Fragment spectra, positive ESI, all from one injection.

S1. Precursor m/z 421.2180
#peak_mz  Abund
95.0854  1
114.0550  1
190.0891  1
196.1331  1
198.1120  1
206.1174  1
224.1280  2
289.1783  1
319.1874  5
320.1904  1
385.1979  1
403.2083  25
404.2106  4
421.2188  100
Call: Likely formula C21H34O7 ([M+Na]+, ion C21H34NaO7+). Estimated probability 0.97. Retention 4.0 min.
Peak assignments: m/z 319.1874 C17H28NaO4+ | m/z 403.2083 C21H32NaO6+ (H2O lost) | m/z 421.2188 C21H34NaO7+ (precursor)

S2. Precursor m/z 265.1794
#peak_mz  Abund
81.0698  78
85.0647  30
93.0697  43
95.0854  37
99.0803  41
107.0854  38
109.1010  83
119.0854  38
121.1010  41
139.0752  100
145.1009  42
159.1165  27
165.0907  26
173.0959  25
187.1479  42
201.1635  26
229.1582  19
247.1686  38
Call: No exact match. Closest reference: 7-methylidene-10-oxo-4-propan-2-ylundec-5-enoic acid, C=C(C=CC(CCC(=O)O)C(C)C)CCC(C)=O ([M+H]+ 253.1798), shifted by +12.0000 (+C). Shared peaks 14, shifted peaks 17. So [M+H]+ of C16H24O3. Treat the relationship as a lead only. Retention 4.0 min.
Peak assignments: m/z 81.0698 C6H9+ | m/z 85.0647 C5H9O+ | m/z 93.0697 C7H9+ | m/z 95.0854 C7H11+ | m/z 107.0854 C8H11+ | m/z 109.1010 C8H13+ | m/z 119.0854 C9H11+ | m/z 139.0752 C8H11O2+ | m/z 145.1009 C11H13+ | m/z 159.1165 C12H15+ | m/z 165.0907 C10H13O2+ | m/z 187.1479 C14H19+ (C2H6O3 lost) | m/z 201.1635 C15H21+ (CH2O2 + H2O lost) | m/z 229.1582 C16H21O+ (2 H2O lost) | m/z 247.1686 C16H23O2+ (H2O lost)

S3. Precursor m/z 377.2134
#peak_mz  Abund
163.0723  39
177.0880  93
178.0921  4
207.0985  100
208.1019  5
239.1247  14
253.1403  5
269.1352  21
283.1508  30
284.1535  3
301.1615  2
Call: [M+H]+ of C14H28N6O6; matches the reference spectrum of COCN(CO)c1nc(N(COC)COC)nc(N(COC)COC)n1. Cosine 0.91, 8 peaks. Retention 3.8 min.
Peak assignments: m/z 163.0723 C6H7N6+ | m/z 177.0880 C7H9N6+ | m/z 207.0985 C8H11N6O+ | m/z 283.1508 C11H19N6O3+ (C3H10O3 lost) | m/z 301.1615 C11H21N6O4+ (C3H8O2 lost)

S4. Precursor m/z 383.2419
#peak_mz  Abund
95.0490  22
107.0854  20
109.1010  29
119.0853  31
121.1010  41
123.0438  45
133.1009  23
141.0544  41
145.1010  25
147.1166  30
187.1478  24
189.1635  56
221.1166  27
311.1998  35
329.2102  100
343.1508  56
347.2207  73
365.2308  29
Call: Ion formula C21H35O6+; adduct and structure open. Likely class: Prenol lipids. Estimated probability 1.00. Retention 3.9 min.
Peak assignments: m/z 95.0490 C6H7O+ | m/z 107.0854 C8H11+ | m/z 109.1010 C8H13+ | m/z 119.0853 C9H11+ | m/z 123.0438 C7H7O2+ | m/z 141.0544 C7H9O3+ | m/z 145.1010 C11H13+ | m/z 147.1166 C11H15+ | m/z 187.1478 C14H19+ | m/z 189.1635 C14H21+ | m/z 221.1166 C13H17O3+ | m/z 311.1998 C21H27O2+ (H8O4 lost) | m/z 329.2102 C21H29O3+ (3 H2O lost) | m/z 347.2207 C21H31O4+ (2 H2O lost) | m/z 365.2308 C21H33O5+ (H2O lost)

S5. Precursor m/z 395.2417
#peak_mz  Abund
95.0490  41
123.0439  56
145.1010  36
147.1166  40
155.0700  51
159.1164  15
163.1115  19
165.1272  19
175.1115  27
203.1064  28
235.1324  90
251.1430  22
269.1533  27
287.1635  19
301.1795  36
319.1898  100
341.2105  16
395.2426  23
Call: Ion formula C22H35O6+; adduct and structure open. Estimated probability 0.96. Retention 4.0 min.
Peak assignments: m/z 95.0490 C6H7O+ | m/z 123.0439 C7H7O2+ | m/z 145.1010 C11H13+ | m/z 147.1166 C11H15+ | m/z 155.0700 C8H11O3+ | m/z 159.1164 C12H15+ | m/z 163.1115 C11H15O+ | m/z 165.1272 C11H17O+ | m/z 175.1115 C12H15O+ | m/z 203.1064 C13H15O2+ | m/z 235.1324 C14H19O3+ | m/z 301.1795 C19H25O3+ (C3H10O3 lost) | m/z 319.1898 C19H27O4+ (C3H8O2 lost) | m/z 341.2105 C22H29O3+ (3 H2O lost) | m/z 395.2426 C22H35O6+ (precursor)

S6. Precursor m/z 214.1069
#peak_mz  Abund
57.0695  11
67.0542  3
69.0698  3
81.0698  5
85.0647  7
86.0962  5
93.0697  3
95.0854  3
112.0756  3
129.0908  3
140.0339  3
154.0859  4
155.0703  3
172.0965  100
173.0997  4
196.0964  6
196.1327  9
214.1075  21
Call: Ion formula C10H16NO4+; adduct and structure open. Estimated probability 1.00. Retention 3.8 min.
Peak assignments: m/z 57.0695 C4H9+ | m/z 81.0698 C6H9+ | m/z 85.0647 C5H9O+ | m/z 86.0962 C5H12N+ | m/z 172.0965 C8H14NO3+ (C2H2O lost) | m/z 196.0964 C10H14NO3+ (H2O lost) | m/z 214.1075 C10H16NO4+ (precursor)

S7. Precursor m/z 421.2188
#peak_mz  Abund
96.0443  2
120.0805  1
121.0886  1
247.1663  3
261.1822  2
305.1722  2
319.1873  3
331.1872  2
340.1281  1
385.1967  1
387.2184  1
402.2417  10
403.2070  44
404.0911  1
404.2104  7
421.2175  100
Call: Likely formula C21H34O7 ([M+Na]+, ion C21H34NaO7+). Estimated probability 0.92. Retention 3.7 min.
Peak assignments: m/z 247.1663 C14H24NaO2+ | m/z 261.1822 C15H26NaO2+ | m/z 319.1873 C17H28NaO4+ | m/z 331.1872 C18H28NaO4+ (C3H6O3 lost) | m/z 403.2070 C21H32NaO6+ (H2O lost) | m/z 421.2175 C21H34NaO7+ (precursor)

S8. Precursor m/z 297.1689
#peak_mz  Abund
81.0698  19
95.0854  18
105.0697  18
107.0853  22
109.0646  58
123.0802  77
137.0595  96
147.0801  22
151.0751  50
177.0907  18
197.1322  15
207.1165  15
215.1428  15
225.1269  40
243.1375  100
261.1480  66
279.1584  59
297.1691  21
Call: Ion formula C16H25O5+; adduct and structure open. Estimated probability 1.00. Retention 3.7 min.
Peak assignments: m/z 81.0698 C6H9+ | m/z 95.0854 C7H11+ | m/z 105.0697 C8H9+ | m/z 107.0853 C8H11+ | m/z 109.0646 C7H9O+ | m/z 123.0802 C8H11O+ | m/z 137.0595 C8H9O2+ | m/z 147.0801 C10H11O+ | m/z 151.0751 C9H11O2+ | m/z 177.0907 C11H13O2+ | m/z 197.1322 C15H17+ | m/z 207.1165 C16H15+ (H10O5 lost) | m/z 215.1428 C15H19O+ (CH6O4 lost) | m/z 225.1269 C16H17O+ (H8O4 lost) | m/z 243.1375 C16H19O2+ (3 H2O lost) | m/z 261.1480 C16H21O3+ (2 H2O lost) | m/z 279.1584 C16H23O4+ (H2O lost) | m/z 297.1691 C16H25O5+ (precursor)

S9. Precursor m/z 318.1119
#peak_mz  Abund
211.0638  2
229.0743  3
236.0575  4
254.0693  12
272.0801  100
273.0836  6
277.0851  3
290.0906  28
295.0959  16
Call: No confident match or formula. Retention 3.9 min.

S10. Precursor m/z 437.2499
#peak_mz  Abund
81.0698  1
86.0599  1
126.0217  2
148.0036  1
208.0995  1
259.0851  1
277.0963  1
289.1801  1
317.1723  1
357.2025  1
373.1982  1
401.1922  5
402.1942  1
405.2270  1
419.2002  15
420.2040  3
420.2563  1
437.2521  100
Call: No annotation. Retention 3.9 min.

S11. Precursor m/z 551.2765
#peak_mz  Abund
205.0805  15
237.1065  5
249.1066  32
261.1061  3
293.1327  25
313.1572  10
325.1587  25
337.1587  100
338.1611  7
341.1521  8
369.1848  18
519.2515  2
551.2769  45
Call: Not annotated. Retention 3.8 min.

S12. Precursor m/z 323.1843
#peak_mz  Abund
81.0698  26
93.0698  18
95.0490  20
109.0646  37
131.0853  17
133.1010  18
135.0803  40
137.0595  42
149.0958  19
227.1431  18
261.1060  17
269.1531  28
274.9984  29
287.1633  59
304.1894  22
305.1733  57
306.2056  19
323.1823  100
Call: No annotation. Retention 3.7 min.

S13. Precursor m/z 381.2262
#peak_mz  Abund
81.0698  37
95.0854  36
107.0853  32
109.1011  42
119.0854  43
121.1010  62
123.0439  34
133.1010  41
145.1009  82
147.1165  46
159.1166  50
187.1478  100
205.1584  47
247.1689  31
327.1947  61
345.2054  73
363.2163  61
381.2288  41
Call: Ion formula C21H33O6+; adduct and structure open. Likely class: Prenol lipids. Estimated probability 1.00. Retention 3.7 min.
Peak assignments: m/z 81.0698 C6H9+ | m/z 95.0854 C7H11+ | m/z 107.0853 C8H11+ | m/z 109.1011 C8H13+ | m/z 119.0854 C9H11+ | m/z 123.0439 C7H7O2+ | m/z 145.1009 C11H13+ | m/z 147.1165 C11H15+ | m/z 159.1166 C12H15+ | m/z 187.1478 C14H19+ | m/z 205.1584 C14H21O+ | m/z 247.1689 C16H23O2+ | m/z 327.1947 C21H27O3+ (3 H2O lost) | m/z 345.2054 C21H29O4+ (2 H2O lost) | m/z 363.2163 C21H31O5+ (H2O lost) | m/z 381.2288 C21H33O6+ (precursor)

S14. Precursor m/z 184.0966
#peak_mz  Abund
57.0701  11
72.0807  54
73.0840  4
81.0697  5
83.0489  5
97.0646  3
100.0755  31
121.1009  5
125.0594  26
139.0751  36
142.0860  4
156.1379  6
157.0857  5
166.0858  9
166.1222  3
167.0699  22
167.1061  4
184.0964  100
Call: Likely formula C9H13NO3 ([M+H]+, ion C9H14NO3+). Estimated probability 0.86. Retention 3.7 min.
Structure candidates for C9H13NO3 [M+H]+, most likely first: 3-Aipta, CC(=O)C1=C(O)C(C(C)C)NC1=O: 0.25 | 5-ethyl-3-(1-hydroxyethylidene)piperidine-2,4-dione, CCC1CNC(=O)C(=C(C)O)C1=O: 0.09 | something else: 0.66
Peak assignments: m/z 57.0701 C4H9+ | m/z 72.0807 C4H10N+ | m/z 81.0697 C6H9+ | m/z 83.0489 C5H7O+ | m/z 97.0646 C6H9O+ (C3H5NO2 lost) | m/z 100.0755 C5H10NO+ (C4H4O2 lost) | m/z 125.0594 C7H9O2+ (C2H5NO lost) | m/z 139.0751 C8H11O2+ (CH3NO lost) | m/z 142.0860 C7H12NO2+ (C2H2O lost) | m/z 157.0857 C8H13O3+ (HCN lost) | m/z 166.0858 C9H12NO2+ (H2O lost) | m/z 167.0699 C9H11O3+ (NH3 lost) | m/z 184.0964 C9H14NO3+ (precursor)

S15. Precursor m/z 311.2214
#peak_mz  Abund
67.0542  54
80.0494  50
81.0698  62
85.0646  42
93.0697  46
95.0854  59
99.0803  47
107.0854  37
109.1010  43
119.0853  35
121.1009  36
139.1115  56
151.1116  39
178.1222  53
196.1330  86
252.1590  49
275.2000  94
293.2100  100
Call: Ion formula C18H31O4+; adduct and structure open. Estimated probability 1.00. Retention 4.0 min.
Peak assignments: m/z 67.0542 C5H7+ | m/z 81.0698 C6H9+ | m/z 85.0646 C5H9O+ | m/z 93.0697 C7H9+ | m/z 95.0854 C7H11+ | m/z 99.0803 C6H11O+ | m/z 107.0854 C8H11+ | m/z 109.1010 C8H13+ | m/z 119.0853 C9H11+ | m/z 139.1115 C9H15O+ | m/z 151.1116 C10H15O+ | m/z 275.2000 C18H27O2+ (2 H2O lost) | m/z 293.2100 C18H29O3+ (H2O lost)

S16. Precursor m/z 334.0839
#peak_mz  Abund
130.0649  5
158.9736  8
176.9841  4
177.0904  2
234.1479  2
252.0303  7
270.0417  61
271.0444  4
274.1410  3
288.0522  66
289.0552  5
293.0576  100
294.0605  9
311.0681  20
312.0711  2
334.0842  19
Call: No confident match or formula. Retention 4.0 min.

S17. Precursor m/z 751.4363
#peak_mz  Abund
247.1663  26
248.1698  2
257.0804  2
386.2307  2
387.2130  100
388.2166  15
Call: Unassigned. Retention 3.9 min.

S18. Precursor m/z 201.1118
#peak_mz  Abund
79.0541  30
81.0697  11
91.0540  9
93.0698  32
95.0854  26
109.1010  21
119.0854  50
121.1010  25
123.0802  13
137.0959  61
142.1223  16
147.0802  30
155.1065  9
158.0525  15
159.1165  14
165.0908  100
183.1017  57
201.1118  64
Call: Ion formula C10H17O4+; adduct and structure open. Estimated probability 1.00. Retention 3.7 min.
Peak assignments: m/z 79.0541 C6H7+ | m/z 81.0697 C6H9+ | m/z 91.0540 C7H7+ | m/z 93.0698 C7H9+ | m/z 95.0854 C7H11+ | m/z 109.1010 C8H13+ (C2H4O4 lost) | m/z 119.0854 C9H11+ (CH6O4 lost) | m/z 123.0802 C8H11O+ (C2H6O3 lost) | m/z 137.0959 C9H13O+ (CH2O2 + H2O lost) | m/z 147.0802 C10H11O+ (3 H2O lost) | m/z 155.1065 C9H15O2+ (CH2O2 lost) | m/z 165.0908 C10H13O2+ (2 H2O lost) | m/z 183.1017 C10H15O3+ (H2O lost) | m/z 201.1118 C10H17O4+ (precursor)

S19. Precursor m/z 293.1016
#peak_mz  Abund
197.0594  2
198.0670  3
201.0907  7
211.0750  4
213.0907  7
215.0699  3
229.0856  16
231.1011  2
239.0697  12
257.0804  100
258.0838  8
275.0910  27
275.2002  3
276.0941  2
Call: Level 2: Altenuene | C15H16O6 | [M+H]+ | COc1cc(O)c2c(c1)C1=CC(O)C(O)CC1(C)OC2=O Isomers are not excluded. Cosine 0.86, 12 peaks. Retention 3.8 min.
Peak assignments: m/z 197.0594 C13H9O2+ (C2H8O4 lost) | m/z 201.0907 C13H13O2+ (C2H4O4 lost) | m/z 211.0750 C14H11O2+ (CH6O4 lost) | m/z 213.0907 C14H13O2+ (CH4O4 lost) | m/z 215.0699 C13H11O3+ (C2H6O3 lost) | m/z 229.0856 C14H13O3+ (CH2O2 + H2O lost) | m/z 231.1011 C14H15O3+ (CH2O3 lost) | m/z 239.0697 C15H11O3+ (3 H2O lost) | m/z 257.0804 C15H13O4+ (2 H2O lost) | m/z 275.0910 C15H15O5+ (H2O lost)

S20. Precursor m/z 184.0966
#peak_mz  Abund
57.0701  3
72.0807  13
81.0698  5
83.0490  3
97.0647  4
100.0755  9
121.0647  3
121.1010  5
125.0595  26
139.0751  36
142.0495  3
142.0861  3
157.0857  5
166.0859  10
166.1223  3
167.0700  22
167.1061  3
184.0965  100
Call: Likely formula C9H13NO3 ([M+H]+, ion C9H14NO3+). Estimated probability 0.86. Retention 3.9 min.
Structure candidates for C9H13NO3 [M+H]+, most likely first: 3-Aipta, CC(=O)C1=C(O)C(C(C)C)NC1=O: 0.25 | 5-ethyl-3-(1-hydroxyethylidene)piperidine-2,4-dione, CCC1CNC(=O)C(=C(C)O)C1=O: 0.09 | something else: 0.66
Peak assignments: m/z 57.0701 C4H9+ | m/z 72.0807 C4H10N+ | m/z 81.0698 C6H9+ | m/z 83.0490 C5H7O+ | m/z 97.0647 C6H9O+ (C3H5NO2 lost) | m/z 100.0755 C5H10NO+ (C4H4O2 lost) | m/z 121.0647 C8H9O+ (CH5NO2 lost) | m/z 125.0595 C7H9O2+ (C2H5NO lost) | m/z 139.0751 C8H11O2+ (CH3NO lost) | m/z 142.0495 C6H8NO3+ (C3H6 lost) | m/z 142.0861 C7H12NO2+ (C2H2O lost) | m/z 157.0857 C8H13O3+ (HCN lost) | m/z 166.0859 C9H12NO2+ (H2O lost) | m/z 167.0700 C9H11O3+ (NH3 lost) | m/z 184.0965 C9H14NO3+ (precursor)

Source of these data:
Organism or sample type: Alternaria
MS platform: Q Exactive
Material: fungal culture extract
Extract: ethyl acetate
Time: 3 weeks
Method: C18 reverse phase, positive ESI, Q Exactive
Title: Chemical and Genetic Fungal Diversity
MassIVE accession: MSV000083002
